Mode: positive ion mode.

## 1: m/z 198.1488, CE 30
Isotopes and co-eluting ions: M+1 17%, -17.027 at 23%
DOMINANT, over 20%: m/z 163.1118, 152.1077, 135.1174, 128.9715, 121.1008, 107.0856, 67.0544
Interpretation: The ion is C11H20NO2+. Confidence 0.96. Retention 20.1 min.
Fragment ions: 163.1118: C11H15O+; 152.1077: C9H14NO+; 135.1174: C10H15+; 121.1008: C9H13+; 107.0856: C8H11+; 67.0544: C5H7+

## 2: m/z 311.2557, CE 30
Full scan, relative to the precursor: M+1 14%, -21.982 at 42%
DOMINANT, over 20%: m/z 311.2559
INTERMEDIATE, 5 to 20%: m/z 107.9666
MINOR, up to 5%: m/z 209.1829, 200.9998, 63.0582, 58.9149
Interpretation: Unassigned. Retention 20.0 min.

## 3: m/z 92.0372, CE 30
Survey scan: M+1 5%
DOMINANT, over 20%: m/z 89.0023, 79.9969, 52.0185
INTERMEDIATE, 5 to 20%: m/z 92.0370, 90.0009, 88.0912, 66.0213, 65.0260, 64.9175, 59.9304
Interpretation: Unknown. Retention 20.1 min.

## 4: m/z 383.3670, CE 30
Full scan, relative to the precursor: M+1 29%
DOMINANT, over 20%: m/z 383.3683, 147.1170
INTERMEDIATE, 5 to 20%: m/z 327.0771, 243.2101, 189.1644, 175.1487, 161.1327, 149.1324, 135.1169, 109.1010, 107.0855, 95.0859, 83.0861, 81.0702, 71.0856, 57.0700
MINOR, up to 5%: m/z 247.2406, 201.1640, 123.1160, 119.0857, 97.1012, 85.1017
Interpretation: The ion is C28H47+. Class: Steroids and steroid derivatives. Confidence 1.00. Retention 20.2 min.
Fragment ions: 383.3683: C28H47+ precursor; 243.2101: C18H27+; 201.1640: C15H21+; 189.1644: C14H21+; 175.1487: C13H19+; 161.1327: C12H17+; 149.1324: C11H17+; 147.1170: C11H15+; 135.1169: C10H15+; 123.1160: C9H15+; 119.0857: C9H11+; 109.1010: C8H13+; 107.0855: C8H11+; 97.1012: C7H13+; 95.0859: C7H11+; 85.1017: C6H13+; 83.0861: C6H11+; 81.0702: C6H9+; 71.0856: C5H11+; 57.0700: C4H9+
Possible structures (probability): Campesterol, CC(C)C(C)CCC(C)C1CCC2C3CC=C4CC(O)CCC4(C)C3CCC12C as [M+H-H2O]+: 26%; 6alpha-hydroxycampestanol, CC(C)C(C)CCC(C)C1CCC2C3CC(O)C4CC(O)CCC4(C)C3CCC12C as [M+H-2H2O]+: 4%; none of these: 70%

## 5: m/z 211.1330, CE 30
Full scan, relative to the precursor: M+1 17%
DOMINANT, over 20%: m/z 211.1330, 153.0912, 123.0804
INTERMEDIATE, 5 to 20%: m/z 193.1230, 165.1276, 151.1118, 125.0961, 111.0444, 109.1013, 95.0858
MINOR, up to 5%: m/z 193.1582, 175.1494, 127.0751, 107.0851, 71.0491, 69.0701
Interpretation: The ion is C12H19O3+. Confidence 1.00. Retention 20.2 min.
Fragment ions: 211.1330: C12H19O3+ precursor; 193.1230: C12H17O2+; 165.1276: C11H17O+; 153.0912: C9H13O2+; 151.1118: C10H15O+; 127.0751: C7H11O2+; 125.0961: C8H13O+; 123.0804: C8H11O+; 111.0444: C6H7O2+; 109.1013: C8H13+; 107.0851: C8H11+; 95.0858: C7H11+; 71.0491: C4H7O+; 69.0701: C5H9+

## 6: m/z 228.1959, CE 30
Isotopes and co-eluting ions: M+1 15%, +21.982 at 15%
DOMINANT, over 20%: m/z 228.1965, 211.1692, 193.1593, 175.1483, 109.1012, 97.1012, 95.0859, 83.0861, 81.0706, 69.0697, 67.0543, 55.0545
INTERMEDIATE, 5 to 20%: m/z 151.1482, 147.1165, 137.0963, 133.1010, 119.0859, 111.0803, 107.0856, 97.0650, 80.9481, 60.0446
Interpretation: The ion is C13H26NO2+. Class: Fatty Acyls. Confidence 1.00. Retention 20.2 min.
Fragment ions: 228.1965: C13H26NO2+ precursor; 211.1692: C13H23O2+; 193.1593: C13H21O+; 175.1483: C13H19+; 151.1482: C11H19+; 147.1165: C11H15+; 133.1010: C10H13+; 119.0859: C9H11+; 111.0803: C7H11O+; 109.1012: C8H13+; 107.0856: C8H11+; 97.1012: C7H13+; 97.0650: C6H9O+; 95.0859: C7H11+; 83.0861: C6H11+; 81.0706: C6H9+; 69.0697: C5H9+; 67.0543: C5H7+; 60.0446: C2H6NO+; 55.0545: C4H7+

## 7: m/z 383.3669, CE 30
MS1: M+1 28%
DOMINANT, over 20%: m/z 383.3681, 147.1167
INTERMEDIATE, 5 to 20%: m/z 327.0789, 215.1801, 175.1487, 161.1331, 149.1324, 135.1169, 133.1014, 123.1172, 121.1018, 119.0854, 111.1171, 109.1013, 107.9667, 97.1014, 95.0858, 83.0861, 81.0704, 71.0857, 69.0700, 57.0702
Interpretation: The ion is C28H47+. Class: Steroids and steroid derivatives. Confidence 1.00. Retention 20.1 min.
Fragment ions: 383.3681: C28H47+ precursor; 215.1801: C16H23+; 175.1487: C13H19+; 161.1331: C12H17+; 149.1324: C11H17+; 147.1167: C11H15+; 135.1169: C10H15+; 133.1014: C10H13+; 123.1172: C9H15+; 121.1018: C9H13+; 119.0854: C9H11+; 111.1171: C8H15+; 109.1013: C8H13+; 97.1014: C7H13+; 95.0858: C7H11+; 83.0861: C6H11+; 81.0704: C6H9+; 71.0857: C5H11+; 69.0700: C5H9+; 57.0702: C4H9+
Possible structures (probability): Campesterol, CC(C)C(C)CCC(C)C1CCC2C3CC=C4CC(O)CCC4(C)C3CCC12C as [M+H-H2O]+: 26%; 6alpha-hydroxycampestanol, CC(C)C(C)CCC(C)C1CCC2C3CC(O)C4CC(O)CCC4(C)C3CCC12C as [M+H-2H2O]+: 4%; none of these: 70%

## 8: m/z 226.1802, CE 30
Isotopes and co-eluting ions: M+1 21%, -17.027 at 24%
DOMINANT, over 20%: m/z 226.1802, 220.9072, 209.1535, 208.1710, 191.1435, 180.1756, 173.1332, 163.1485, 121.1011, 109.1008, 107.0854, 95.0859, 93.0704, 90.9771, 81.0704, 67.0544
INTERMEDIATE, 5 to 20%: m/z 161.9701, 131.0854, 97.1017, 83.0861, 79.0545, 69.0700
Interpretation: The ion is C13H24NO2+. Confidence 0.98. Retention 20.1 min.
Fragment ions: 226.1802: C13H24NO2+ precursor; 209.1535: C13H21O2+; 191.1435: C13H19O+; 180.1756: C12H22N+; 173.1332: C13H17+; 163.1485: C12H19+; 131.0854: C10H11+; 121.1011: C9H13+; 109.1008: C8H13+; 107.0854: C8H11+; 97.1017: C7H13+; 95.0859: C7H11+; 93.0704: C7H9+; 83.0861: C6H11+; 81.0704: C6H9+; 79.0545: C6H7+; 69.0700: C5H9+; 67.0544: C5H7+

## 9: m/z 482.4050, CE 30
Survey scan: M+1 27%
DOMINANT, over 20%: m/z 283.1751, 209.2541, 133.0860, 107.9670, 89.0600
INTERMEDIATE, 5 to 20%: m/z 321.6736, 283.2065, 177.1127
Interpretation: Ion C25H56NO7+, likely [M+NH4]+ of C25H52O7; structure open. Class: Organooxygen compounds. Confidence 0.96. Retention 20.1 min.
Fragment ions: 283.1751: C12H27O7+
Possible structures for C25H52O7 [M+NH4]+ (probability): CCCCCCCCCCCCCOCCOCCOCCOCCOCCOCCO: 50%; none of these: 50%

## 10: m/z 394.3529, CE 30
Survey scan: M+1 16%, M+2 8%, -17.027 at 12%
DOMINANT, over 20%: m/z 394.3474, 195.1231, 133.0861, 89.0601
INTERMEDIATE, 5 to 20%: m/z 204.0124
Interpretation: Ion C21H48NO5+, likely [M+NH4]+ of C21H44O5; structure open. Class: Organooxygen compounds. Confidence 0.96. Retention 20.3 min.
Fragment ions: 195.1231: C8H19O5+
Possible structures for C21H44O5 [M+NH4]+ (probability): 2-[2-[2-(2-tridecoxyethoxy)ethoxy]ethoxy]ethanol, CCCCCCCCCCCCCOCCOCCOCCOCCO: 13%; 2-[2-[2-(2-tridecan-7-yloxyethoxy)ethoxy]ethoxy]ethanol, CCCCCCC(CCCCCC)OCCOCCOCCOCCO: 6%; CCCCCCCCCCCC(C)OCCOCCOCCOCCO (in silico): 4%; none of these: 77%

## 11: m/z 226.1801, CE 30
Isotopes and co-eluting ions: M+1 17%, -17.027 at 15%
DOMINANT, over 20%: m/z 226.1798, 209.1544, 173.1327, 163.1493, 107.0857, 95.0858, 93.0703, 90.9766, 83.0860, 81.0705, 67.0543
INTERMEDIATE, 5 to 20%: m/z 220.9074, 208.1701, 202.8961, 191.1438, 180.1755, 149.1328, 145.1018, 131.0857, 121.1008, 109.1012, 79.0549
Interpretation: The ion is C13H24NO2+. Confidence 0.98. Retention 20.2 min.
Fragment ions: 226.1798: C13H24NO2+ precursor; 209.1544: C13H21O2+; 208.1701: C13H22NO+; 191.1438: C13H19O+; 180.1755: C12H22N+; 173.1327: C13H17+; 149.1328: C11H17+; 145.1018: C11H13+; 131.0857: C10H11+; 121.1008: C9H13+; 109.1012: C8H13+; 107.0857: C8H11+; 95.0858: C7H11+; 93.0703: C7H9+; 83.0860: C6H11+; 81.0705: C6H9+; 79.0549: C6H7+; 67.0543: C5H7+

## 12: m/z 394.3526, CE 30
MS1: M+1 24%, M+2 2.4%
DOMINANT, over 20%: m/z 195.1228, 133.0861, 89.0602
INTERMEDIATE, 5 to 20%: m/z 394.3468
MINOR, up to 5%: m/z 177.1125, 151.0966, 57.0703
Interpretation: Ion C21H48NO5+, likely [M+NH4]+ of C21H44O5; structure open. Class: Organooxygen compounds. Confidence 0.98. Retention 20.0 min.
Fragment ions: 195.1228: C8H19O5+
Possible structures for C21H44O5 [M+NH4]+ (probability): 2-[2-[2-(2-tridecoxyethoxy)ethoxy]ethoxy]ethanol, CCCCCCCCCCCCCOCCOCCOCCOCCO: 13%; 2-[2-[2-(2-tridecan-7-yloxyethoxy)ethoxy]ethoxy]ethanol, CCCCCCC(CCCCCC)OCCOCCOCCOCCO: 6%; CCCCCCCCCCCC(C)OCCOCCOCCOCCO (in silico): 4%; none of these: 77%

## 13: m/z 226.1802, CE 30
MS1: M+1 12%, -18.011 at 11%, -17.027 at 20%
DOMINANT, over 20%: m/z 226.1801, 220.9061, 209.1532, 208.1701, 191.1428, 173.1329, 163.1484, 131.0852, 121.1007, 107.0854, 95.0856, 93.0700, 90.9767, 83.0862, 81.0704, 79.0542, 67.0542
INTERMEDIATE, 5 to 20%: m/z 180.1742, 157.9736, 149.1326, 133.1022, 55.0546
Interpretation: The ion is C13H24NO2+. Confidence 0.98. Retention 20.0 min.
Fragment ions: 226.1801: C13H24NO2+ precursor; 209.1532: C13H21O2+; 208.1701: C13H22NO+; 191.1428: C13H19O+; 180.1742: C12H22N+; 173.1329: C13H17+; 163.1484: C12H19+; 149.1326: C11H17+; 133.1022: C10H13+; 131.0852: C10H11+; 121.1007: C9H13+; 107.0854: C8H11+; 95.0856: C7H11+; 93.0700: C7H9+; 83.0862: C6H11+; 81.0704: C6H9+; 79.0542: C6H7+; 67.0542: C5H7+; 55.0546: C4H7+

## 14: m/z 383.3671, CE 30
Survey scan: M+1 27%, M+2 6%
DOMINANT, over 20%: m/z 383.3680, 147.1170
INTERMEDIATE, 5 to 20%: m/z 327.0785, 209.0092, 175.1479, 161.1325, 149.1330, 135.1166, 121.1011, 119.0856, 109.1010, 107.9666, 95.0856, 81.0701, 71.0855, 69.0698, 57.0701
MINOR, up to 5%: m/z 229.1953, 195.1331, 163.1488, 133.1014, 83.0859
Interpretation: The ion is C28H47+. Class: Steroids and steroid derivatives. Confidence 1.00. Retention 20.1 min.
Fragment ions: 383.3680: C28H47+ precursor; 229.1953: C17H25+; 175.1479: C13H19+; 163.1488: C12H19+; 161.1325: C12H17+; 149.1330: C11H17+; 147.1170: C11H15+; 135.1166: C10H15+; 133.1014: C10H13+; 121.1011: C9H13+; 119.0856: C9H11+; 109.1010: C8H13+; 95.0856: C7H11+; 83.0859: C6H11+; 81.0701: C6H9+; 71.0855: C5H11+; 69.0698: C5H9+; 57.0701: C4H9+
Possible structures (probability): Campesterol, CC(C)C(C)CCC(C)C1CCC2C3CC=C4CC(O)CCC4(C)C3CCC12C as [M+H-H2O]+: 5%; 6alpha-hydroxycampestanol, CC(C)C(C)CCC(C)C1CCC2C3CC(O)C4CC(O)CCC4(C)C3CCC12C as [M+H-2H2O]+: 5%; none of these: 90%

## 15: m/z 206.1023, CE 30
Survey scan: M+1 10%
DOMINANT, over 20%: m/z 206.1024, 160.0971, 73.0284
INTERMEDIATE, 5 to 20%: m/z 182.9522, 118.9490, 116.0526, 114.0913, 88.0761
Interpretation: Ion C8H16NO5+, likely [M+H]+ of C8H15NO5; structure open. Class: Carboxylic acids and derivatives. Confidence 0.88. Retention 20.2 min.
Fragment ions: 206.1024: C8H16NO5+ precursor; 160.0971: C7H14NO3+; 114.0913: C6H12NO+; 88.0761: C4H10NO+; 73.0284: C3H5O2+
Possible structures for C8H15NO5 [M+H]+ (probability): O=COCCN(CCO)CCOC=O (in silico): 12%; none of these: 88%

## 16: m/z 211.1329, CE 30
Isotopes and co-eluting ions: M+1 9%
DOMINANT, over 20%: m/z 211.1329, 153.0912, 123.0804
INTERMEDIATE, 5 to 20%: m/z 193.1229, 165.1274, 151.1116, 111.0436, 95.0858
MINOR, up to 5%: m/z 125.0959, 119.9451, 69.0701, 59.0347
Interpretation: The ion is C12H19O3+. Confidence 1.00. Retention 20.0 min.
Fragment ions: 211.1329: C12H19O3+ precursor; 193.1229: C12H17O2+; 165.1274: C11H17O+; 153.0912: C9H13O2+; 151.1116: C10H15O+; 125.0959: C8H13O+; 123.0804: C8H11O+; 111.0436: C6H7O2+; 95.0858: C7H11+; 69.0701: C5H9+

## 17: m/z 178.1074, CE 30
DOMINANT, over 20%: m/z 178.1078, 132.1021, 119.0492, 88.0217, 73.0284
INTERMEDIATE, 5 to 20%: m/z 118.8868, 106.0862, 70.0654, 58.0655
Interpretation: The ion is C7H16NO4+. Class: Carboxylic acids and derivatives. Confidence 1.00. Retention 20.2 min.
Fragment ions: 178.1078: C7H16NO4+ precursor; 132.1021: C6H14NO2+; 106.0862: C4H12NO2+; 73.0284: C3H5O2+; 70.0654: C4H8N+; 58.0655: C3H8N+
Possible structures for C7H15NO4 [M+H]+ (probability): 2-[bis(2-hydroxyethyl)amino]ethyl formate, O=COCCN(CCO)CCO: 31%; none of these: 69%

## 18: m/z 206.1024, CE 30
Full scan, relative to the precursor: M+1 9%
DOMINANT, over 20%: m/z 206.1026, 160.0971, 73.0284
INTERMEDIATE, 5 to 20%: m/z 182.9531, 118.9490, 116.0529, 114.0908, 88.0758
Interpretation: Ion C8H16NO5+, likely [M+H]+ of C8H15NO5; structure open. Class: Carboxylic acids and derivatives. Confidence 0.88. Retention 20.0 min.
Fragment ions: 206.1026: C8H16NO5+ precursor; 160.0971: C7H14NO3+; 114.0908: C6H12NO+; 88.0758: C4H10NO+; 73.0284: C3H5O2+
Possible structures for C8H15NO5 [M+H]+ (probability): O=COCCN(CCO)CCOC=O (in silico): 12%; none of these: 88%

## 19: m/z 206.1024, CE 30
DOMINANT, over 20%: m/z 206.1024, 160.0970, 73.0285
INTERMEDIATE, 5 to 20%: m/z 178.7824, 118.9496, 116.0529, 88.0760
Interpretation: Ion C8H16NO5+, likely [M+H]+ of C8H15NO5; structure open. Class: Carboxylic acids and derivatives. Confidence 0.88. Retention 20.1 min.
Fragment ions: 206.1024: C8H16NO5+ precursor; 160.0970: C7H14NO3+; 88.0760: C4H10NO+; 73.0285: C3H5O2+
Possible structures for C8H15NO5 [M+H]+ (probability): O=COCCN(CCO)CCOC=O (in silico): 12%; none of these: 88%

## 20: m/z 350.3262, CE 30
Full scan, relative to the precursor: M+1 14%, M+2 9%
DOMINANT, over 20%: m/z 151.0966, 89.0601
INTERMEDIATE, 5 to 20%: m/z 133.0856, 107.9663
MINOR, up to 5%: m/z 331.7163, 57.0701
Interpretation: Ion C19H44NO4+, likely [M+NH4]+ of C19H40O4; structure open. Class: Organooxygen compounds. Confidence 0.93. Retention 20.1 min.
Fragment ions: 151.0966: C6H15O4+; 57.0701: C4H9+
Possible structures for C19H40O4 [M+NH4]+ (probability): 2-[2-(2-tridecoxyethoxy)ethoxy]ethanol, CCCCCCCCCCCCCOCCOCCOCCO: 50%; 2-[2-(2-tridecan-2-yloxyethoxy)ethoxy]ethanol, CCCCCCCCCCCC(C)OCCOCCOCCO: 9%; none of these: 41%

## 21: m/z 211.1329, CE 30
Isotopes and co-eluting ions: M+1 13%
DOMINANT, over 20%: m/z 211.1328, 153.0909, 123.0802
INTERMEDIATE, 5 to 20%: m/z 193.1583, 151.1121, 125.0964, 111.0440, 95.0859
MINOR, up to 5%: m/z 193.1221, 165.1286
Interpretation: The ion is C12H19O3+. Confidence 1.00. Retention 20.1 min.
Fragment ions: 211.1328: C12H19O3+ precursor; 193.1221: C12H17O2+; 153.0909: C9H13O2+; 151.1121: C10H15O+; 125.0964: C8H13O+; 123.0802: C8H11O+; 111.0440: C6H7O2+; 95.0859: C7H11+

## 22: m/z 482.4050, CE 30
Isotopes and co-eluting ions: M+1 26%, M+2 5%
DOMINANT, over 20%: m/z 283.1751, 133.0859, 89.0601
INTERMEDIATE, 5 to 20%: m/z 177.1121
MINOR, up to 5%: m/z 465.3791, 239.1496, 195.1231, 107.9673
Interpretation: Ion C25H56NO7+, likely [M+NH4]+ of C25H52O7; structure open. Class: Organooxygen compounds. Confidence 0.92. Retention 20.0 min.
Fragment ions: 283.1751: C12H27O7+
Possible structures for C25H52O7 [M+NH4]+ (probability): CCCCCCCCCCCCCOCCOCCOCCOCCOCCOCCO: 28%; CCCCCCCCCCCC(C)OCCOCCOCCOCCOCCOCCO (in silico): 6%; none of these: 66%

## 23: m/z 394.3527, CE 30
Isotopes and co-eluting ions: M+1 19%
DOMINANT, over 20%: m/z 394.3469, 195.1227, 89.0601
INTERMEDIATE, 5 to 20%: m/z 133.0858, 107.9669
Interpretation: Ion C21H48NO5+, likely [M+NH4]+ of C21H44O5; structure open. Class: Organooxygen compounds. Confidence 0.97. Retention 20.2 min.
Fragment ions: 195.1227: C8H19O5+
Possible structures for C21H44O5 [M+NH4]+ (probability): 2-[2-[2-(2-tridecoxyethoxy)ethoxy]ethoxy]ethanol, CCCCCCCCCCCCCOCCOCCOCCOCCO: 13%; 2-[2-[2-(2-tridecan-7-yloxyethoxy)ethoxy]ethoxy]ethanol, CCCCCCC(CCCCCC)OCCOCCOCCOCCO: 6%; CCCCCCCCCCCC(C)OCCOCCOCCOCCO (in silico): 4%; none of these: 77%

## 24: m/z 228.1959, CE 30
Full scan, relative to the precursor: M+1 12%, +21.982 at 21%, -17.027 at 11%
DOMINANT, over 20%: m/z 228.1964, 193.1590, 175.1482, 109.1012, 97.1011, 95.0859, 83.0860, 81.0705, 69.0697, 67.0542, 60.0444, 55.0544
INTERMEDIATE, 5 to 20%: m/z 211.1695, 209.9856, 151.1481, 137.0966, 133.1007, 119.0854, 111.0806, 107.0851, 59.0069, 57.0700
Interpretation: The ion is C13H26NO2+. Class: Fatty Acyls. Confidence 1.00. Retention 20.1 min.
Fragment ions: 228.1964: C13H26NO2+ precursor; 211.1695: C13H23O2+; 193.1590: C13H21O+; 175.1482: C13H19+; 151.1481: C11H19+; 133.1007: C10H13+; 119.0854: C9H11+; 111.0806: C7H11O+; 109.1012: C8H13+; 107.0851: C8H11+; 97.1011: C7H13+; 95.0859: C7H11+; 83.0860: C6H11+; 81.0705: C6H9+; 69.0697: C5H9+; 67.0542: C5H7+; 60.0444: C2H6NO+; 57.0700: C4H9+; 55.0544: C4H7+

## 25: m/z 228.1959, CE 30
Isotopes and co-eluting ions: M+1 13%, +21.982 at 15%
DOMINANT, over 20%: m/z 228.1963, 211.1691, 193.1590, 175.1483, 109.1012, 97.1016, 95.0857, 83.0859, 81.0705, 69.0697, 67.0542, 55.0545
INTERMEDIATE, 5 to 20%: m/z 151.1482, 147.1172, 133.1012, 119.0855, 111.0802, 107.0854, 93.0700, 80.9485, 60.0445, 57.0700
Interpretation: The ion is C13H26NO2+. Class: Fatty Acyls. Confidence 1.00. Retention 20.2 min.
Fragment ions: 228.1963: C13H26NO2+ precursor; 211.1691: C13H23O2+; 193.1590: C13H21O+; 175.1483: C13H19+; 151.1482: C11H19+; 147.1172: C11H15+; 133.1012: C10H13+; 119.0855: C9H11+; 111.0802: C7H11O+; 109.1012: C8H13+; 107.0854: C8H11+; 97.1016: C7H13+; 95.0857: C7H11+; 93.0700: C7H9+; 83.0859: C6H11+; 81.0705: C6H9+; 69.0697: C5H9+; 67.0542: C5H7+; 60.0445: C2H6NO+; 57.0700: C4H9+; 55.0545: C4H7+

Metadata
Instrument: Thermo Q Exactive Orbitrap
Preparation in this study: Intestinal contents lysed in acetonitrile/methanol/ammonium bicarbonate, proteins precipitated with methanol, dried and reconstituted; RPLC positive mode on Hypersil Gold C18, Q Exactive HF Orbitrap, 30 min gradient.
Run type: pooled QC
Run details: chromatography: Reversed phase; Thermo Hypersil GOLD aQ (100 x 2.1mm,1.9um); material: Feces
Dataset: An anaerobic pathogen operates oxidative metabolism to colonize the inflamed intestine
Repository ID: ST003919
